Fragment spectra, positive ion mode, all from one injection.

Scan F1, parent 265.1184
110.0600 4 C6H8NO+
119.0855 4 C9H11+
131.0860 4 C10H11+
159.0806 4 C11H11O+
161.1076 4 C10H13N2+
162.0910 6 C10H12NO+
173.0961 5 C12H13O+ (CH4N2O3 lost)
176.1073 4 C11H14NO+ (C2H3NO3 lost)
202.0860 5 C12H12NO2+ (CH5NO2 lost)
204.1019 4 C12H14NO2+ (CH3NO2 lost)
205.0984 6 C11H13N2O2+ (C2H4O2 lost)
219.1155 10
220.0971 10 C12H14NO3+ (CH3NO lost)
220.1608 6
221.1286 5 C12H17N2O2+ (CO2 lost)
230.0814 6 C13H12NO3+ (H2O + NH3 lost)
233.0927 6 C12H13N2O3+ (CH4O lost)
237.1234 5 C12H17N2O3+ (CO lost)
247.1077 26 C13H15N2O3+ (H2O lost)
247.1444 8
248.0919 7 C13H14NO4+ (NH3 lost)
265.1187 100 precursor
Assignment: Composition C13H17N2O4+; not identified further. Confidence 0.99. Retention time: 1.5 min.

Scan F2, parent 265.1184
110.0602 4 C6H8NO+
122.0605 3 C7H8NO+
147.0805 3 C10H11O+
160.0759 3 C10H10NO+
163.0742 3
173.1086 4 C11H13N2+ (C2H4O4 lost)
174.0905 3
174.1144 4
175.1242 3 C11H15N2+ (C2H2O4 lost)
176.1069 3 C11H14NO+ (C2H3NO3 lost)
191.1177 7 C11H15N2O+ (C2H2O3 lost)
203.1183 4 C12H15N2O+ (CH2O3 lost)
219.1128 13 C12H15N2O2+ (CH2O2 lost)
220.0976 4 C12H14NO3+ (CH3NO lost)
221.1310 4
233.0923 4 C12H13N2O3+ (CH4O lost)
237.1215 4
247.0772 3
247.1078 29 C13H15N2O3+ (H2O lost)
247.1440 6
248.0915 4 C13H14NO4+ (NH3 lost)
265.1188 100 precursor
Assignment: Composition C13H17N2O4+; not identified further. Confidence 1.00. Retention time: 1.3 min.

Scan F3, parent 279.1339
72.0450 44 C3H6NO+
130.0864 100 C6H12NO2+
145.0644 2
146.0634 18
201.1029 3
219.7526 2
229.0981 3
233.1284 5 C13H17N2O2+ (CH2O2 lost)
247.1075 10 C13H15N2O3+ (CH4O lost)
261.0869 3
261.1235 15 C14H17N2O3+ (H2O lost)
279.1357 67 precursor
Assignment: Composition C14H19N2O4+; not identified further. Confidence 0.93. Retention time: 1.5 min.

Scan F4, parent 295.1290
81.0701 5 C6H9+
147.0805 5 C10H11O+
161.0959 6 C11H13O+
162.0919 6 C10H12NO+
166.0871 6 C9H12NO2+
178.0863 8 C10H12NO2+
188.1074 6 C12H14NO+
190.0869 6 C11H12NO2+
203.0701 7 C12H11O3+ (C2H8N2O2 lost)
204.0650 5
205.0997 6
206.0812 5 C11H12NO3+ (C3H7NO2 lost)
231.1088 6
232.0965 8
235.1082 5 C12H15N2O3+ (C2H4O2 lost)
249.0853 8
249.1224 7
259.1068 7
277.0819 13
277.1184 35 C14H17N2O4+ (H2O lost)
278.1025 7 C14H16NO5+ (NH3 lost)
295.1300 100 precursor
Assignment: Composition C14H19N2O5+; not identified further. Confidence 0.98. Retention time: 1.3 min.

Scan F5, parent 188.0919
60.0450 8 C2H6NO+
68.0500 5 C4H6N+
69.0340 8 C4H5O+
83.0495 10 C5H7O+
84.0450 100 C4H6NO+
85.0290 7 C4H5O2+
86.0607 23 C4H8NO+
96.0448 16 C5H6NO+ (C3H8O3 lost)
98.0601 5 C5H8NO+ (C3H6O3 lost)
98.0967 7 C6H12N+ (C2H2O4 lost)
110.0604 8 C6H8NO+ (C2H6O3 lost)
111.0441 13 C6H7O2+ (C2H7NO2 lost)
114.0553 33 C5H8NO2+ (C3H6O2 lost)
126.0551 64 C6H8NO2+ (C2H6O2 lost)
128.0707 76 C6H10NO2+ (C2H4O2 lost)
129.0546 5 C6H9O3+ (C2H5NO lost)
146.0813 55 C6H12NO3+ (C2H2O lost)
149.0448 16
156.0648 18
167.0557 56
170.1181 5
188.0898 13
Assignment: Composition C8H14NO4+; not identified further. Confidence 1.00. Retention time: 1.3 min.

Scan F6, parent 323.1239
74.0970 8 C4H12N+
124.0759 6 C7H10NO+
136.0750 6
145.1011 7 C11H13+
175.0759 9 C11H11O2+
188.1077 6 C12H14NO+
216.1029 7 C13H14NO2+
245.0917 7
259.1057 9 C11H17NO6+•
260.0925 9 C14H14NO4+ (CH5NO2 lost)
261.1233 11 C14H17N2O3+ (CH2O3 lost)
263.1029 10 C13H15N2O4+ (C2H4O2 lost)
277.0834 7 C13H13N2O5+ (C2H6O lost)
277.1175 27
278.1014 8
279.1328 6
287.1029 7 C15H15N2O4+ (2 H2O lost)
305.0717 9
305.1132 47 C15H17N2O5+ (H2O lost)
305.1498 10
306.0961 8
323.1239 100 precursor
Assignment: Composition C15H19N2O6+; not identified further. Confidence 0.99. Retention time: 1.5 min.

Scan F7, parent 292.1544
96.0814 3 C6H10N+
101.8638 2
206.1174 2 C12H16NO2+ (C4H6O2 lost)
228.1033 2 C14H14NO2+ (C2H8O2 lost)
232.1334 2 C14H18NO2+ (C2H4O2 lost)
247.1082 2
274.1117 3
274.1441 9 C16H20NO3+ (H2O lost)
274.1776 2
292.1547 100 precursor
Assignment: Composition C16H22NO4+; not identified further. Confidence 0.97. Retention time: 1.3 min.

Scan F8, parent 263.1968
59.0498 4 C3H7O+
72.0451 10 C3H6NO+
81.0701 2
98.0969 21 C6H12N+
114.0914 4 C6H12NO+
116.1072 7 C6H14NO+
130.0864 45 C6H12NO2+
156.1384 29 C9H18NO+
174.1490 100 C9H20NO2+ (C3H7NO2 lost)
245.1291 2
246.1123 3
263.1966 7 precursor
Assignment: Likely formula C12H26N2O4 ([M+H]+, ion C12H27N2O4+). Confidence 0.98. Retention time: 1.2 min.

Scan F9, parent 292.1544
65.0705 1
73.0645 1 C4H9O+
74.0970 3 C4H12N+
84.0813 3 C5H10N+
96.0809 4 C6H10N+
139.8960 1
174.0925 2 C11H12NO+
182.0808 1 C9H12NO3+
218.1185 2 C13H16NO2+ (C3H6O2 lost)
228.1375 2
232.1320 2
246.1147 3
246.1490 2 C15H20NO2+ (CH2O2 lost)
247.1089 2
268.0994 2
274.0760 2
274.1124 3
274.1438 8 C16H20NO3+ (H2O lost)
275.1045 2
275.1394 3
292.1543 100 precursor
Assignment: Composition C16H22NO4+; not identified further. Confidence 0.98. Retention time: 1.4 min.

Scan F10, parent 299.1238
74.0972 77 C4H12N+
121.0654 41 C8H9O+
124.0758 43 C7H10NO+
137.0605 37 C8H9O2+
147.0806 47 C10H11O+
152.0703 34 C8H10NO2+
163.0751 49 C10H11O2+
164.1068 37 C10H14NO+
175.0753 48 C11H11O2+
192.1017 55 C11H14NO2+
194.0817 43 C10H12NO3+
208.0966 42 C11H14NO3+ (C2H5NO3 lost)
210.0771 35 C10H12NO4+ (C3H7NO2 lost)
226.1310 34 C11H18N2O3+•
235.0600 42 C12H11O5+ (CH8N2O lost)
236.0917 65 C12H14NO4+ (CH5NO2 lost)
239.1018 46
253.1194 78 C12H17N2O4+ (CH2O2 lost)
254.1029 42 C12H16NO5+ (CH3NO lost)
281.1136 100 C13H17N2O5+ (H2O lost)
282.0979 57 C13H16NO6+ (NH3 lost)
299.1257 97 precursor
Assignment: Composition C13H19N2O6+; not identified further. Confidence 0.99. Retention time: 1.5 min.

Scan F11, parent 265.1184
107.0855 2 C8H11+
131.0857 2 C10H11+
148.0755 3 C9H10NO+
152.0709 2 C8H10NO2+
159.0807 2 C11H11O+
162.0911 2 C10H12NO+
163.0754 3 C10H11O2+
173.1080 4 C11H13N2+ (C2H4O4 lost)
175.0757 2 C11H11O2+ (C2H6N2O2 lost)
176.1072 2 C11H14NO+ (C2H3NO3 lost)
203.1173 2
204.1020 2 C12H14NO2+ (CH3NO2 lost)
205.0983 4 C11H13N2O2+ (C2H4O2 lost)
219.1135 10 C12H15N2O2+ (CH2O2 lost)
220.0965 3
220.1341 2
221.1275 7
237.1235 3 C12H17N2O3+ (CO lost)
247.1082 33 C13H15N2O3+ (H2O lost)
247.1435 8
248.0917 3 C13H14NO4+ (NH3 lost)
265.1191 100 precursor
Assignment: Composition C13H17N2O4+; not identified further. Confidence 0.99. Retention time: 1.5 min.

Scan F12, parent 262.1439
74.0602 1 C3H8NO+
86.0606 1 C4H8NO+
90.8900 1
174.0921 1 C11H12NO+ (C4H8O2 lost)
188.1080 1 C12H14NO+ (C3H6O2 lost)
190.1223 1 C12H16NO+ (C3H4O2 lost)
202.0870 1 C12H12NO2+ (C3H8O lost)
202.1233 1 C13H16NO+ (C2H4O2 lost)
216.0718 1
216.1019 2 C13H14NO2+ (C2H6O lost)
216.1398 2 C14H18NO+ (CH2O2 lost)
230.0971 1
244.0985 1
244.1336 4 C15H18NO2+ (H2O lost)
262.1443 100 precursor
Assignment: Composition C15H20NO3+; not identified further. Confidence 0.99. Retention time: 1.5 min.
Possible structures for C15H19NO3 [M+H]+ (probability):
  CC1=C2C3OC(=O)C(C)C3CCC2(C)C=CC1=NO (0.17)
  something else (0.83)

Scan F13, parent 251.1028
59.0499 3 C3H7O+
93.0703 2 C7H9+
133.0648 3 C9H9O+
138.0552 3 C7H8NO2+
149.0600 3 C9H9O2+
151.0872 4 C8H11N2O+
161.1078 20 C10H13N2+ (C2H2O4 lost)
162.0917 4 C10H12NO+ (C2H3NO3 lost)
189.1024 12 C11H13N2O+ (CH2O3 lost)
190.0871 3 C11H12NO2+ (CH3NO2 lost)
191.0839 2
205.0976 6 C11H13N2O2+ (CH2O2 lost)
206.0802 3
206.1174 2
207.1145 3
219.0766 4 C11H11N2O3+ (CH4O lost)
219.1128 3
219.8405 4
223.1086 4 C11H15N2O3+ (CO lost)
233.0920 30 C12H13N2O3+ (H2O lost)
233.1281 12
251.1030 100 precursor
Assignment: Composition C12H15N2O4+; not identified further. Confidence 1.00. Retention time: 1.3 min.

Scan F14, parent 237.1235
105.0697 4 C8H9+
119.0854 4 C9H11+
121.0651 4 C8H9O+
135.0802 4 C9H11O+
136.0755 4 C8H10NO+
138.0547 6 C7H8NO2+ (C5H9NO lost)
145.1017 3 C11H13+ (CH4N2O3 lost)
149.0592 5 C9H9O2+ (C3H8N2O lost)
163.0744 6
174.0912 4 C11H12NO+ (CH5NO2 lost)
175.1225 9 C11H15N2+ (CH2O3 lost)
187.0497 5
191.0681 4
191.1176 8 C11H15N2O+ (CH2O2 lost)
192.1014 7
195.0761 4 C9H11N2O3+ (C3H6 lost)
205.0606 8
205.0980 5 C11H13N2O2+ (CH4O lost)
209.0927 4 C10H13N2O3+ (C2H4 lost)
219.0761 10
219.1137 21 C12H15N2O2+ (H2O lost)
237.1237 100 precursor
Assignment: Composition C12H17N2O3+; not identified further. Confidence 0.97. Retention time: 1.4 min.

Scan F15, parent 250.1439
84.0448 1 C4H6NO+
110.0607 1 C6H8NO+
124.0763 7 C7H10NO+
126.0549 1 C6H8NO2+
140.0704 2 C7H10NO2+
146.0959 2 C10H12N+
148.9152 1
162.0915 2 C10H12NO+ (C4H8O2 lost)
168.0661 2 C8H10NO3+ (C6H10 lost)
176.0718 2 C10H10NO2+ (C4H10O lost)
176.1073 4 C11H14NO+ (C3H6O2 lost)
178.0870 1 C10H12NO2+ (C4H8O lost)
190.0855 2
190.1231 4 C12H16NO+ (C2H4O2 lost)
204.1013 4
206.1185 2 C12H16NO2+ (C2H4O lost)
208.0982 2 C11H14NO3+ (C3H6 lost)
221.1048 1 C12H15NO3+•
222.9864 3
232.0950 5
232.1325 7
250.1441 100 precursor
Assignment: Composition C14H20NO3+; not identified further. Confidence 0.98. Retention time: 1.4 min.

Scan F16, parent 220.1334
55.0320 1
74.0602 1 C3H8NO+
84.0449 1 C4H6NO+
90.0557 8 C3H8NO2+
126.0549 2 C6H8NO2+ (C7H10 lost)
142.0858 2 C7H12NO2+ (C6H6 lost)
146.0955 1
149.1082 1
160.1119 2 C11H14N+ (C2H4O2 lost)
164.0703 2 C9H10NO2+ (C4H8 lost)
166.8213 1
170.0815 1
174.0909 6 C11H12NO+ (C2H6O lost)
174.1283 2 C12H16N+ (CH2O2 lost)
178.0862 1 C10H12NO2+ (C3H6 lost)
184.0966 2
192.1017 2 C11H14NO2+ (C2H4 lost)
202.0860 4
202.1226 3 C13H16NO+ (H2O lost)
205.1591 2
220.1328 100 precursor
Assignment: Composition C13H18NO2+; not identified further. Confidence 0.97. Retention time: 1.4 min.
Possible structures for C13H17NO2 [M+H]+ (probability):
  2-(1,2,3,4-tetrahydronaphthalen-1-ylamino)propanoic acid, CC(NC1CCCc2ccccc21)C(=O)O (0.16)
  something else (0.84)

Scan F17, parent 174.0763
56.0501 8 C3H6N+
58.0294 3
68.0500 8 C4H6N+
71.0496 2
72.0449 5 C3H6NO+
86.0605 22 C4H8NO+ (C3H4O3 lost)
88.0762 11 C4H10NO+ (C3H2O3 lost)
96.0448 31 C5H6NO+ (C2H6O3 lost)
98.0607 6 C5H8NO+ (C2H4O3 lost)
100.0398 27 C4H6NO2+ (C3H6O2 lost)
114.0550 19 C5H8NO2+ (C2H4O2 lost)
118.0650 5
128.0707 100 C6H10NO2+ (CH2O2 lost)
132.0656 79 C5H10NO3+ (C2H2O lost)
132.0805 19
142.0499 17 C6H8NO3+ (CH4O lost)
145.0888 3
146.0968 3
147.0444 2
156.0654 20 C7H10NO3+ (H2O lost)
159.1042 4
174.0755 10 precursor
Assignment: Likely formula C7H11NO4 ([M+H]+, ion C7H12NO4+). Confidence 0.98. Retention time: 1.3 min.

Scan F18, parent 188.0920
60.0449 13 C2H6NO+
69.0343 9 C4H5O+
82.0659 9 C5H8N+
83.0497 17 C5H7O+
84.0450 32 C4H6NO+
85.0290 4 C4H5O2+
86.0607 10 C4H8NO+
97.0288 7 C5H5O2+ (C3H9NO2 lost)
98.0605 8 C5H8NO+ (C3H6O3 lost)
110.0607 14 C6H8NO+ (C2H6O3 lost)
111.0443 53 C6H7O2+ (C2H7NO2 lost)
114.0556 10 C5H8NO2+ (C3H6O2 lost)
126.0553 19 C6H8NO2+ (C2H6O2 lost)
127.0993 4
128.0707 100 C6H10NO2+ (C2H4O2 lost)
129.0552 7 C6H9O3+ (C2H5NO lost)
146.0816 7 C6H12NO3+ (C2H2O lost)
149.0449 15
152.0709 7 C8H10NO2+ (2 H2O lost)
167.0554 36
170.0816 27 C8H12NO3+ (H2O lost)
188.0910 9 precursor
Assignment: Composition C8H14NO4+; not identified further. Confidence 1.00. Retention time: 1.2 min.

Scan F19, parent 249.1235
91.0547 2 C7H7+
112.0767 2 C6H10NO+
119.0859 2 C9H11+
131.0848 2
159.0802 2 C11H11O+ (C2H6N2O2 lost)
161.0599 2 C10H9O2+ (C3H8N2O lost)
161.0951 2
175.0756 2 C11H11O2+ (C2H6N2O lost)
188.1072 2 C12H14NO+ (CH3NO2 lost)
203.1171 5
203.1556 2
204.1014 3
205.1340 2 C12H17N2O+ (CO2 lost)
217.0978 4 C12H13N2O2+ (CH4O lost)
219.2785 6
221.1295 3 C12H17N2O2+ (CO lost)
230.9462 4
231.0773 4
231.1136 9 C13H15N2O2+ (H2O lost)
231.1498 5
232.0966 2 C13H14NO3+ (NH3 lost)
249.1241 100 precursor
Assignment: Composition C13H17N2O3+; not identified further. Confidence 1.00. Retention time: 1.4 min.

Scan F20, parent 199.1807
55.0549 4 C4H7+
72.0449 5 C3H6NO+
74.0970 100 C4H12N+
83.0497 2
83.0862 8 C6H11+
100.0761 32 C5H10NO+ (C6H13N lost)
138.0925 2
141.1074 2
154.0855 2
181.1380 6
194.0429 4
199.1804 28 precursor
Assignment: Likely formula C11H22N2O ([M+H]+, ion C11H23N2O+). Confidence 0.94. Retention time: 1.2 min.
Possible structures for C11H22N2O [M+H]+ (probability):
  3-cyclohexyl-1,1-diethylurea, CCN(CC)C(=O)NC1CCCCC1 (0.20)
  something else (0.80)

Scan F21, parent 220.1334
84.0447 2 C4H6NO+
88.0759 2 C4H10NO+
95.9387 1
113.0597 2 C6H9O2+
126.0549 2 C6H8NO2+ (C7H10 lost)
132.1020 1 C6H14NO2+ (C7H4 lost)
160.0747 2
160.8742 1
162.0913 2 C10H12NO+ (C3H6O lost)
174.0914 2 C11H12NO+ (C2H6O lost)
174.1273 2 C12H16N+ (CH2O2 lost)
192.1020 2 C11H14NO2+ (C2H4 lost)
202.1230 3 C13H16NO+ (H2O lost)
220.1328 100 precursor
Assignment: Composition C13H18NO2+; not identified further. Confidence 0.99. Retention time: 1.3 min.
Possible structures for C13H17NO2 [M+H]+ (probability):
  N-benzyl-5-oxohexanamide, CC(=O)CCCC(=O)NCc1ccccc1 (0.09)
  N-(4-methylphenyl)-5-oxohexanamide, CC(=O)CCCC(=O)Nc1ccc(C)cc1 (0.03)
  something else (0.88)

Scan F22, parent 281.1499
123.0792 2
207.1124 1
221.0928 1
221.1282 2 C12H17N2O2+ (C2H4O2 lost)
221.2204 2
235.1081 2
245.1286 50 C14H17N2O2+ (2 H2O lost)
245.1501 1
263.1036 4
263.1386 32
264.0878 1
281.1497 100 precursor
Assignment: Composition C14H21N2O4+; not identified further. Confidence 0.99. Retention time: 1.2 min.
Possible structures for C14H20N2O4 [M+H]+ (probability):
  NCCCC(NC(Cc1ccccc1)C(=O)O)C(=O)O (0.16)
  2,5-bis(propylamino)terephthalic acid, CCCNc1cc(C(=O)O)c(NCCC)cc1C(=O)O (0.09)
  something else (0.75)

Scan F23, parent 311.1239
124.0763 9 C7H10NO+
133.0656 10 C9H9O+
136.0762 12 C8H10NO+
162.0921 12 C10H12NO+
175.0756 9 C11H11O2+
178.0869 10 C10H12NO2+
204.1017 9 C12H14NO2+
219.1136 9 C12H15N2O2+ (C2H4O4 lost)
220.1125 10
233.0932 11 C12H13N2O3+ (C2H6O3 lost)
247.1084 10 C13H15N2O3+ (CH2O2 + H2O lost)
248.0916 10 C13H14NO4+ (CH5NO2 lost)
251.1035 14 C12H15N2O4+ (C2H4O2 lost)
265.0840 11
265.1188 30 C13H17N2O4+ (CH2O2 lost)
275.1028 11 C14H15N2O4+ (2 H2O lost)
276.0869 9 C14H14NO5+ (H2O + NH3 lost)
279.0986 13 C13H15N2O5+ (CH4O lost)
293.1133 72 C14H17N2O5+ (H2O lost)
293.1517 16
294.0984 14 C14H16NO6+ (NH3 lost)
311.1244 100 precursor
Assignment: Likely formula C14H18N2O6 ([M+H]+, ion C14H19N2O6+). Confidence 0.84. Retention time: 1.4 min.
Possible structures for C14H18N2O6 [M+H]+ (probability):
  O=C(O)CCCCN=CC=C1C=C(C(=O)O)NC(C(=O)O)C1 (0.07)
  Valine-betaxanthin, CC(C)C(N=CC=C1C=C(C(=O)O)NC(C(=O)O)C1)C(=O)O (0.05)
  something else (0.88)

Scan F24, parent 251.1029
59.0500 4 C3H7O+
98.9843 3
99.0444 3 C5H7O2+
151.0867 4 C8H11N2O+
152.0700 3
159.0814 3 C11H11O+ (CH4N2O3 lost)
161.1071 8 C10H13N2+ (C2H2O4 lost)
162.0916 4 C10H12NO+ (C2H3NO3 lost)
176.1078 6 C11H14NO+ (CHNO3 lost)
189.1029 11 C11H13N2O+ (CH2O3 lost)
190.0868 5 C11H12NO2+ (CH3NO2 lost)
201.1028 6
206.0818 4 C11H12NO3+ (CH3NO lost)
207.1136 7 C11H15N2O2+ (CO2 lost)
215.0812 5 C12H11N2O2+ (2 H2O lost)
219.1141 8
223.1109 3
233.0571 3
233.0638 3
233.0925 27 C12H13N2O3+ (H2O lost)
233.1282 15
251.1035 100 precursor
Assignment: Composition C12H15N2O4+; not identified further. May be an in-source fragment. Confidence 1.00. Retention time: 1.2 min.

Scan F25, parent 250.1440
98.0604 3 C5H8NO+
101.0599 2 C5H9O2+
113.0600 3 C6H9O2+
118.0504 3 C4H8NO3+
126.0549 3 C6H8NO2+
140.0706 3 C7H10NO2+
141.0548 2 C7H9O3+
146.0960 2 C10H12N+
150.0548 2 C8H8NO2+
160.0763 2 C10H10NO+ (C4H10O2 lost)
162.0914 2 C10H12NO+ (C4H8O2 lost)
176.1067 3 C11H14NO+ (C3H6O2 lost)
190.0860 2 C11H12NO2+ (C3H8O lost)
190.1225 2 C12H16NO+ (C2H4O2 lost)
204.1020 5 C12H14NO2+ (C2H6O lost)
206.1174 3 C12H16NO2+ (C2H4O lost)
218.0805 1
218.8777 3
218.9023 3
232.0969 5
232.1332 5 C14H18NO2+ (H2O lost)
250.1439 100 precursor
Assignment: Composition C14H20NO3+; not identified further. Confidence 0.97. Retention time: 1.1 min.

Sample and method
Source given for the study: environmental samples
Instrument: Q Exactive HF
Preparation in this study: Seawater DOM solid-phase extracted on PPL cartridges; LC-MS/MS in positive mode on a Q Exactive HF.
Extract: PPL solid-phase extraction
Material: seawater dissolved organic matter
Method: LC-MS/MS positive mode, Q Exactive HF
Setting: incubation experiment E3
Project: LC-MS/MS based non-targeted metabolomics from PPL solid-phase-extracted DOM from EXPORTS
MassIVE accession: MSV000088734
